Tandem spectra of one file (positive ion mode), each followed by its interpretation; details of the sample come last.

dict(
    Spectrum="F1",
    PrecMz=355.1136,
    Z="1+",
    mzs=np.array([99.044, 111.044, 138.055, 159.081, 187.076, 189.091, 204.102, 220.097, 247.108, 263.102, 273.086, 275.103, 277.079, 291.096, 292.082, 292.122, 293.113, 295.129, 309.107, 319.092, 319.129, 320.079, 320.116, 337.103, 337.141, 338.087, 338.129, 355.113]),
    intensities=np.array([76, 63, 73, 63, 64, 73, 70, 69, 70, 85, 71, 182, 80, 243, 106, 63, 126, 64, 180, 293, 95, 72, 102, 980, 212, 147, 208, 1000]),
    ann=["C5H7O2+", "C6H7O2+", "C7H8NO2+", "C11H11O+", "C12H11O2+", "C12H13O2+", "C12H14NO2+", "C12H14NO3+", "C13H15N2O3+", "", "", "C14H15N2O4+", "", "C11H17NO8+•", "C14H14NO6+", "", "C14H17N2O5+", "", "", "C15H15N2O6+", "", "", "", "C15H17N2O7+", "", "C15H16NO8+", "", "C15H19N2O8+ precursor"]
)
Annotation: Likely formula C15H18N2O8 ([M+H]+, ion C15H19N2O8+). RT 1.0 min.

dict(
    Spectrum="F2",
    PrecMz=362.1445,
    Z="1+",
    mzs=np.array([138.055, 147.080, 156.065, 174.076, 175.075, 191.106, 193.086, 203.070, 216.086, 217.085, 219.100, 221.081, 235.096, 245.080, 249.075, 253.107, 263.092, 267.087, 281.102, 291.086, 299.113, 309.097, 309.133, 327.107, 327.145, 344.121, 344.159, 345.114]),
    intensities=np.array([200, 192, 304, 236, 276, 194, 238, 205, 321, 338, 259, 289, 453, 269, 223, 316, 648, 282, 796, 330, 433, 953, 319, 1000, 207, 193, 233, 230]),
    ann=["", "C10H11O+", "C7H10NO3+", "C7H12NO4+", "C11H11O2+", "C12H15O2+", "C11H13O3+", "C12H11O3+", "", "", "", "C12H13O4+", "", "", "", "C13H17O5+", "C14H15O5+", "C13H15O6+", "C14H17O6+", "C15H15O6+", "C14H19O7+", "C15H17O7+", "", "C15H19O8+", "", "", "", ""]
)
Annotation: Ion formula C15H24NO9+; adduct and structure open. RT 2.7 min.

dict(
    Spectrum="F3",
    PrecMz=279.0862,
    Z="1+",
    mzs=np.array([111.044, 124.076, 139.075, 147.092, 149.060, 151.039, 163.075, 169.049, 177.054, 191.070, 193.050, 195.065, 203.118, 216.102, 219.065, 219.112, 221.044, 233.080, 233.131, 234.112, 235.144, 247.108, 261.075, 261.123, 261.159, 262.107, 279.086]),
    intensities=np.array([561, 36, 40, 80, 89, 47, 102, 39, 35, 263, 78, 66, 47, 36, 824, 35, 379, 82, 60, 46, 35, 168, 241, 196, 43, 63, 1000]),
    ann=["C6H7O2+", "", "C8H11O2+", "", "C9H9O2+", "C8H7O3+", "C10H11O2+", "C8H9O4+", "C10H9O3+", "C11H11O3+", "C10H9O4+", "C10H11O4+", "", "", "C12H11O4+", "", "C11H9O5+", "", "", "", "", "", "", "", "", "", "C14H15O6+ precursor"]
)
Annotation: Ion formula C14H15O6+; adduct and structure open. RT 3.1 min.

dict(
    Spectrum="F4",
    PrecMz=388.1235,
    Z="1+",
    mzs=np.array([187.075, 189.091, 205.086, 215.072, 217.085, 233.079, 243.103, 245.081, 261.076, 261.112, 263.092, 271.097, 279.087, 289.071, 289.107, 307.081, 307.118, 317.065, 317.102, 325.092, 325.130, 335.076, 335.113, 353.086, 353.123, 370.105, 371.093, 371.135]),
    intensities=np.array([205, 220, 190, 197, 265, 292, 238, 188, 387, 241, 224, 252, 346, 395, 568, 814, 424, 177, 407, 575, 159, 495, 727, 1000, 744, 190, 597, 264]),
    ann=["C12H11O2+", "C12H13O2+", "C12H13O3+", "C13H11O3+", "", "", "C15H15O3+", "C14H13O4+", "C14H13O5+", "C15H17O4+", "C14H15O5+", "", "C14H15O6+", "C15H13O6+", "", "C15H15O7+", "", "C16H13O7+", "", "C15H17O8+", "", "C16H15O8+", "", "C16H17O9+", "", "", "", ""]
)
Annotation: Likely formula C16H18O10 ([M+NH4]+, ion C16H22NO10+). RT 1.9 min.

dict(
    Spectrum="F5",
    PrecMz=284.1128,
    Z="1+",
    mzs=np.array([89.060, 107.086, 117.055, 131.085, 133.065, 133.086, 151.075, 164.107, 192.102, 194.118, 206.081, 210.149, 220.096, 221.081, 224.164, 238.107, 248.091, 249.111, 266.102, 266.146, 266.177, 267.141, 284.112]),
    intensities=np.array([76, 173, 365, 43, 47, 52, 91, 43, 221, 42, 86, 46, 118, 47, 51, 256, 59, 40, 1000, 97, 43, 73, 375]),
    ann=["C4H9O2+", "C8H11+", "C5H9O3+", "C10H11+", "C9H9O+", "C6H13O3+", "C9H11O2+", "C10H14NO+", "C11H14NO2+", "C11H16NO2+", "C11H12NO3+", "", "C12H14NO3+", "C12H13O4+", "", "C12H16NO4+", "", "", "C13H16NO5+", "", "", "", "C13H18NO6+ precursor"]
)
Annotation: Likely formula C13H17NO6 ([M+H]+, ion C13H18NO6+). RT 3.1 min.

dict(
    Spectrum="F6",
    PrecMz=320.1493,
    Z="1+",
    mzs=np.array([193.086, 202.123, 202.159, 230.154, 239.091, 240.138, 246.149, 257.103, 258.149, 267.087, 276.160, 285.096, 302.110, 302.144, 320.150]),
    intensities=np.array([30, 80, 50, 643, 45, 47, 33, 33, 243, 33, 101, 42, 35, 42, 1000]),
    ann=["C11H13O3+", "C13H16NO+", "C14H20N+", "C15H20NO+", "C12H15O5+", "C16H18NO+", "C15H20NO2+", "", "C16H20NO2+", "", "C16H22NO3+", "", "", "", "C17H22NO5+ precursor"]
)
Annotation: Likely formula C17H21NO5 ([M+H]+, ion C17H22NO5+). RT 2.8 min.

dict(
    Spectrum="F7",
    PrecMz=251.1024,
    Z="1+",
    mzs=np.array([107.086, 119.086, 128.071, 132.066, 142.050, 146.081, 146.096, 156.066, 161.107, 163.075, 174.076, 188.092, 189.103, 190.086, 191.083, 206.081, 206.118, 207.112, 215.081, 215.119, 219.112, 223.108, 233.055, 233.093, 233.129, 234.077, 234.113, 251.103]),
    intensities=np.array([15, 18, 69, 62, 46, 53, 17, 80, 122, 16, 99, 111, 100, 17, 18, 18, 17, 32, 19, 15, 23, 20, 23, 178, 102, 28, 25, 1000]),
    ann=["C8H11+", "C9H11+", "C6H10NO2+", "C5H10NO3+", "C6H8NO3+", "C6H12NO3+", "C10H12N+", "C7H10NO3+", "C10H13N2+", "C10H11O2+", "C7H12NO4+", "", "C11H13N2O+", "C11H12NO2+", "", "C11H12NO3+", "", "", "C12H11N2O2+", "", "", "C11H15N2O3+", "", "C12H13N2O3+", "", "C12H12NO4+", "", "C12H15N2O4+ precursor"]
)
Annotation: Ion formula C12H15N2O4+; adduct and structure open. RT 1.5 min.

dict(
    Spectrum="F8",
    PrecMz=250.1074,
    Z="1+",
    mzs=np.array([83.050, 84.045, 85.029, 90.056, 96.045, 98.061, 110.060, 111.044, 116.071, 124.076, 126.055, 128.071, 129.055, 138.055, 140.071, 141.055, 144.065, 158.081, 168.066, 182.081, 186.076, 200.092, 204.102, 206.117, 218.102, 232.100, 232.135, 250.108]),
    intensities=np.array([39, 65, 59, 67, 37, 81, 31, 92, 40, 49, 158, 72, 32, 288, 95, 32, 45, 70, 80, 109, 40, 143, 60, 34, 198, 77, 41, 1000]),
    ann=["C5H7O+", "C4H6NO+", "C4H5O2+", "C3H8NO2+", "C5H6NO+", "C5H8NO+", "C6H8NO+", "C6H7O2+", "C5H10NO2+", "C7H10NO+", "C6H8NO2+", "C6H10NO2+", "C6H9O3+", "C7H8NO2+", "C7H10NO2+", "C7H9O3+", "C6H10NO3+", "C7H12NO3+", "C8H10NO3+", "C9H12NO3+", "C8H12NO4+", "C9H14NO4+", "C12H14NO2+", "C12H16NO2+", "", "", "", "C13H16NO4+ precursor"]
)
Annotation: Ion formula C13H16NO4+; adduct and structure open. RT 0.9 min.

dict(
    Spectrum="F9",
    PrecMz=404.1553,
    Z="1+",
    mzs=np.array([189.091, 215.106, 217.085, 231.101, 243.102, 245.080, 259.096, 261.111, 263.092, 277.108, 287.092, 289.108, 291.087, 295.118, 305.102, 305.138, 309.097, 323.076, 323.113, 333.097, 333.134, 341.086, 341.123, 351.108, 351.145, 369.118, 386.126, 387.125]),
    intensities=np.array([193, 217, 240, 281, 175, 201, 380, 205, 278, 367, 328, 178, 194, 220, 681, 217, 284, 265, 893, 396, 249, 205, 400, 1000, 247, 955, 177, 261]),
    ann=["C12H13O2+", "C14H15O2+", "", "C14H15O3+", "C15H15O3+", "", "C15H15O4+", "", "C14H15O5+", "C15H17O5+", "C16H15O5+", "C16H17O5+", "C15H15O6+", "C15H19O6+", "C16H17O6+", "", "C15H17O7+", "C15H15O8+", "C16H19O7+", "C17H17O7+", "", "", "C16H21O8+", "C17H19O8+", "", "C17H21O9+", "", ""]
)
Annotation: Likely formula C17H22O10 ([M+NH4]+, ion C17H26NO10+). RT 2.9 min.

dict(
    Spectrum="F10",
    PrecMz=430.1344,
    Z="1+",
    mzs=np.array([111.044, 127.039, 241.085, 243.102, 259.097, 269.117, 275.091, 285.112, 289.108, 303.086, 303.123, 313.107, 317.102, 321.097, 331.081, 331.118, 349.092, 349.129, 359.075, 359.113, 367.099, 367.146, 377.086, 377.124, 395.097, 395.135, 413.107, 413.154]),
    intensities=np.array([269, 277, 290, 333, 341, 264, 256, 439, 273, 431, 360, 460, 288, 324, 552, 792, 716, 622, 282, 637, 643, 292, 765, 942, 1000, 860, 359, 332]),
    ann=["C6H7O2+", "C6H7O3+", "", "C15H15O3+", "C15H15O4+", "C17H17O3+", "C15H15O5+", "C17H17O4+", "C16H17O5+", "C16H15O6+", "C17H19O5+", "", "C17H17O6+", "C16H17O7+", "C17H15O7+", "", "C17H17O8+", "", "", "", "", "", "", "", "C18H19O10+", "", "", ""]
)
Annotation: Likely formula C18H20O11 ([M+NH4]+, ion C18H24NO11+). RT 2.5 min.

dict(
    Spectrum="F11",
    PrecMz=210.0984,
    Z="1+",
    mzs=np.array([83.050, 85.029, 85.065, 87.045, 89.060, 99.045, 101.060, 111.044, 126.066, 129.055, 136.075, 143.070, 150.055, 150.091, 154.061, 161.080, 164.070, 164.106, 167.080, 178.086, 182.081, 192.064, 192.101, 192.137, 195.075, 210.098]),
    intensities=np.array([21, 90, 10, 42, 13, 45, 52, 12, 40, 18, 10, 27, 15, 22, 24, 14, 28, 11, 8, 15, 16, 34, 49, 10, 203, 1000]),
    ann=["C5H7O+", "C4H5O2+", "C5H9O+", "C4H7O2+", "", "C5H7O2+", "C5H9O2+", "", "C5H8N3O+", "", "", "", "", "C7H10N4+•", "C6H8N3O2+", "", "C7H8N4O+•", "", "", "", "", "C8H8N4O2+•", "", "", "C7H9N5O2+•", "C8H12N5O2+ precursor"]
)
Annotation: Likely formula C8H11N5O2 ([M+H]+, ion C8H12N5O2+). RT 1.8 min.

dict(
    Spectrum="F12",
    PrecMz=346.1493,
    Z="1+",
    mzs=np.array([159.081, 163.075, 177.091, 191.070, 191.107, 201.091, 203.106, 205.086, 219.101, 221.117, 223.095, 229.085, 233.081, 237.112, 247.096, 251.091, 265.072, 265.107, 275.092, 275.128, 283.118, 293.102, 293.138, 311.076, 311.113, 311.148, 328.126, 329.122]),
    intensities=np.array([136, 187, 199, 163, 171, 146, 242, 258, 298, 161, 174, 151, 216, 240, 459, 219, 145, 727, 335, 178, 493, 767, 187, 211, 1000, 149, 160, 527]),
    ann=["C11H11O+", "C10H11O2+", "C11H13O2+", "", "C12H15O2+", "C13H13O2+", "C13H15O2+", "C12H13O3+", "C13H15O3+", "C13H17O3+", "", "", "C13H13O4+", "", "", "C13H15O5+", "C13H13O6+", "C14H17O5+", "C15H15O5+", "", "C14H19O6+", "C15H17O6+", "", "", "C15H19O7+", "", "", ""]
)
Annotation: Likely formula C15H20O8 ([M+NH4]+, ion C15H24NO8+). RT 3.2 min.

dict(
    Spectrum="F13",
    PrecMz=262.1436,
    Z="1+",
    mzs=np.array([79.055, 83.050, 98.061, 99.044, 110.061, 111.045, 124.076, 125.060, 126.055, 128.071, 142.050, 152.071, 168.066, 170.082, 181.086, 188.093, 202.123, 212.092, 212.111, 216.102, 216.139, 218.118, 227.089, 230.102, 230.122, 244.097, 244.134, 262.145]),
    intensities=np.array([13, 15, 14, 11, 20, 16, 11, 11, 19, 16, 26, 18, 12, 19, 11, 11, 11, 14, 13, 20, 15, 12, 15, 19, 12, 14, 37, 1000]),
    ann=["C6H7+", "C5H7O+", "C5H8NO+", "C5H7O2+", "C6H8NO+", "C6H7O2+", "C7H10NO+", "C7H9O2+", "C6H8NO2+", "C6H10NO2+", "C6H8NO3+", "C8H10NO2+", "C8H10NO3+", "C8H12NO3+", "C10H13O3+", "", "C13H16NO+", "", "", "C13H14NO2+", "C14H18NO+", "C13H16NO2+", "", "", "", "", "C15H18NO2+", "C15H20NO3+ precursor"]
)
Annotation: Ion formula C15H20NO3+; adduct and structure open. RT 1.4 min.
Ranked candidates for C15H19NO3 [M+H]+: Ximoprofen, CC(C(=O)O)c1ccc(C2CCCC(=NO)C2)cc1 (0.12); something else (0.88)

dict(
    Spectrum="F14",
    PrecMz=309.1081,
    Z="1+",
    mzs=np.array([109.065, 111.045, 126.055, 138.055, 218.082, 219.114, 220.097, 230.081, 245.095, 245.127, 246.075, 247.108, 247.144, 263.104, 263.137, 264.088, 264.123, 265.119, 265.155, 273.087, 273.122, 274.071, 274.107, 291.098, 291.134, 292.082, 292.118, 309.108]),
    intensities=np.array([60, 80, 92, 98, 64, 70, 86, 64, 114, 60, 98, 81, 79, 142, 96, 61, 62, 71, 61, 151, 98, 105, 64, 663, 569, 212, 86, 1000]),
    ann=["C7H9O+", "C6H7O2+", "C6H8NO2+", "C7H8NO2+", "C12H12NO3+", "C12H15N2O2+", "C12H14NO3+", "C13H12NO3+", "", "", "", "C13H15N2O3+", "", "C13H15N2O4+", "", "C13H14NO5+", "", "C13H17N2O4+", "", "C14H13N2O4+", "", "C14H12NO5+", "", "C14H15N2O5+", "", "C14H14NO6+", "", "C14H17N2O6+ precursor"]
)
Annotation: Ion formula C14H17N2O6+; adduct and structure open. RT 1.5 min.

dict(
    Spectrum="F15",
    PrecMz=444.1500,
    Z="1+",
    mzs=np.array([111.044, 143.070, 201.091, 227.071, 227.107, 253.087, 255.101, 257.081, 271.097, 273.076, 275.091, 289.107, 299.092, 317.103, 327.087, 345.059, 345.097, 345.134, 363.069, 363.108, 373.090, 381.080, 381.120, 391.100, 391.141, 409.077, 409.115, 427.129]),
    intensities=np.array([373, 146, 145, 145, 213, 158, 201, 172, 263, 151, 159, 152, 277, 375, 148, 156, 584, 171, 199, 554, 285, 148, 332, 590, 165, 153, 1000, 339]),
    ann=["C6H7O2+", "C7H11O3+", "C13H13O2+", "C14H11O3+", "C15H15O2+", "C16H13O3+", "C16H15O3+", "", "C16H15O4+", "", "C15H15O5+", "C16H17O5+", "C17H15O5+", "C17H17O6+", "C18H15O6+", "", "C18H17O7+", "", "", "C18H19O8+", "", "", "C18H21O9+", "", "", "", "C19H21O10+", ""]
)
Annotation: Likely formula C19H22O11 ([M+NH4]+, ion C19H26NO11+). RT 1.9 min.

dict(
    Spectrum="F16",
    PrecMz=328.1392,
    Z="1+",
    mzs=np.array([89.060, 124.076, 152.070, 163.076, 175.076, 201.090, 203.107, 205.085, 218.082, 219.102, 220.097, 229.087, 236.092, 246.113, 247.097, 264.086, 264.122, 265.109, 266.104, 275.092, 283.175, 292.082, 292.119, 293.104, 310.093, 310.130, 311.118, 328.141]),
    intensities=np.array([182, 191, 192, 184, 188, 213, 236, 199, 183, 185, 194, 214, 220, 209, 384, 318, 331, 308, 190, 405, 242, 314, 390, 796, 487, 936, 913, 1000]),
    ann=["C4H9O2+", "", "C8H10NO2+", "C10H11O2+", "C11H11O2+", "", "C13H15O2+", "C12H13O3+", "C12H12NO3+", "C13H15O3+", "C12H14NO3+", "C14H13O3+", "C12H14NO4+", "C14H16NO3+", "C14H15O4+", "", "", "", "C13H16NO5+", "C15H15O5+", "", "", "C15H18NO5+", "", "", "C15H20NO6+", "", "C15H22NO7+ precursor"]
)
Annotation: Ion formula C15H22NO7+; adduct and structure open. RT 2.6 min.

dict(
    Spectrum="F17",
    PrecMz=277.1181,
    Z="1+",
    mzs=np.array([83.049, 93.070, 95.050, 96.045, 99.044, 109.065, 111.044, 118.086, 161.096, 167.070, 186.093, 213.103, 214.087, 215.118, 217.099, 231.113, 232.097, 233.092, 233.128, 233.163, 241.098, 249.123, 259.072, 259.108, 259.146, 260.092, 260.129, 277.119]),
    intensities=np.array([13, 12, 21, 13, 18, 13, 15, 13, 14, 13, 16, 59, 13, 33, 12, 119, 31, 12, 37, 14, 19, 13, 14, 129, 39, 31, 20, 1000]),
    ann=["C5H7O+", "C7H9+", "C6H7O+", "C5H6NO+", "C5H7O2+", "C7H9O+", "C6H7O2+", "C5H12NO2+", "C11H13O+", "C9H11O3+", "C12H12NO+", "C13H13N2O+", "C13H12NO2+", "C13H15N2O+", "", "C13H15N2O2+", "C13H14NO3+", "C12H13N2O3+", "C13H17N2O2+", "", "C14H13N2O2+", "C13H17N2O3+", "", "C14H15N2O3+", "", "C14H14NO4+", "", "C14H17N2O4+ precursor"]
)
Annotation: Ion formula C14H17N2O4+; adduct and structure open. RT 1.8 min.

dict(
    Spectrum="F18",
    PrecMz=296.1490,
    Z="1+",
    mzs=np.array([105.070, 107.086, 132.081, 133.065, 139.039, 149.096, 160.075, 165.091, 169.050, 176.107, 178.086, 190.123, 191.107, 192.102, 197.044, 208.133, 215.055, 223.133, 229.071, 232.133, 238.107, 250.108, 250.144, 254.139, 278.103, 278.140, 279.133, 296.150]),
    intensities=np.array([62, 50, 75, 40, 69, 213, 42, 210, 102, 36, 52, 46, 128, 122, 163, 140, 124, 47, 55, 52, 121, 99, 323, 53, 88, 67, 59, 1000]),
    ann=["C8H9+", "C8H11+", "C9H10N+", "C9H9O+", "C7H7O3+", "C10H13O+", "C10H10NO+", "C10H13O2+", "C8H9O4+", "C11H14NO+", "C10H12NO2+", "C12H16NO+", "C12H15O2+", "C11H14NO2+", "C9H9O5+", "C12H18NO2+", "", "C13H19O3+", "", "C14H18NO2+", "C12H16NO4+", "C13H16NO4+", "C14H20NO3+", "C13H20NO4+", "", "C15H20NO4+", "", "C15H22NO5+ precursor"]
)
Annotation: Likely formula C15H21NO5 ([M+H]+, ion C15H22NO5+). RT 3.2 min.

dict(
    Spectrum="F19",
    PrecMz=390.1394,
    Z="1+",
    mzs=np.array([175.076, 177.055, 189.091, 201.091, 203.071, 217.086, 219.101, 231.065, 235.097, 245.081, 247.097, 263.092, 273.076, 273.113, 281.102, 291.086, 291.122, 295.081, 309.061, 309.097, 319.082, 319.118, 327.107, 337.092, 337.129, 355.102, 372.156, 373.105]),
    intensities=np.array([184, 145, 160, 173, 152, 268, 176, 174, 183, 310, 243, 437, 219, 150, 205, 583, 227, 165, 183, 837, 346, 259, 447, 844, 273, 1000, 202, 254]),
    ann=["C11H11O2+", "C10H9O3+", "C12H13O2+", "C13H13O2+", "C12H11O3+", "C13H13O3+", "C13H15O3+", "C13H11O4+", "C13H15O4+", "C14H13O4+", "C14H15O4+", "C14H15O5+", "C15H13O5+", "", "C14H17O6+", "C15H15O6+", "", "C14H15O7+", "C14H13O8+", "C15H17O7+", "C16H15O7+", "", "C15H19O8+", "C16H17O8+", "", "C16H19O9+", "", ""]
)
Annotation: Likely formula C16H20O10 ([M+NH4]+, ion C16H24NO10+). RT 2.1 min.

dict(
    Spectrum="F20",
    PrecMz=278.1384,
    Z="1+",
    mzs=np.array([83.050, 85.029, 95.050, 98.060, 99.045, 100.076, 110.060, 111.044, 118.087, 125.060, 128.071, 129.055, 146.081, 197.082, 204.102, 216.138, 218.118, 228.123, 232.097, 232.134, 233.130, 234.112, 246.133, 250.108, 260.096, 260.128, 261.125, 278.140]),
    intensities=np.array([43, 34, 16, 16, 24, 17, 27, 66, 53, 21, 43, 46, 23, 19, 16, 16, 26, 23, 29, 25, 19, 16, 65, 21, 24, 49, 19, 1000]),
    ann=["C5H7O+", "C4H5O2+", "C6H7O+", "C5H8NO+", "C5H7O2+", "C5H10NO+", "C6H8NO+", "C6H7O2+", "C5H12NO2+", "C7H9O2+", "C6H10NO2+", "C6H9O3+", "C6H12NO3+", "C10H13O4+", "C12H14NO2+", "", "C13H16NO2+", "C11H18NO4+", "C13H14NO3+", "C14H18NO2+", "", "", "", "C13H16NO4+", "", "C15H18NO3+", "", "C15H20NO4+ precursor"]
)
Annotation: Ion formula C15H20NO4+; adduct and structure open. RT 1.4 min.

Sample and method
Source given for the study: environmental samples
MS platform: Q Exactive
This injection: extract: solid-phase extraction, PPL cartridge; material: seawater dissolved organic matter; setting: California Current Ecosystem, open ocean
Title: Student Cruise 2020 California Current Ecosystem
Tags: DOM, Ocean, CCE
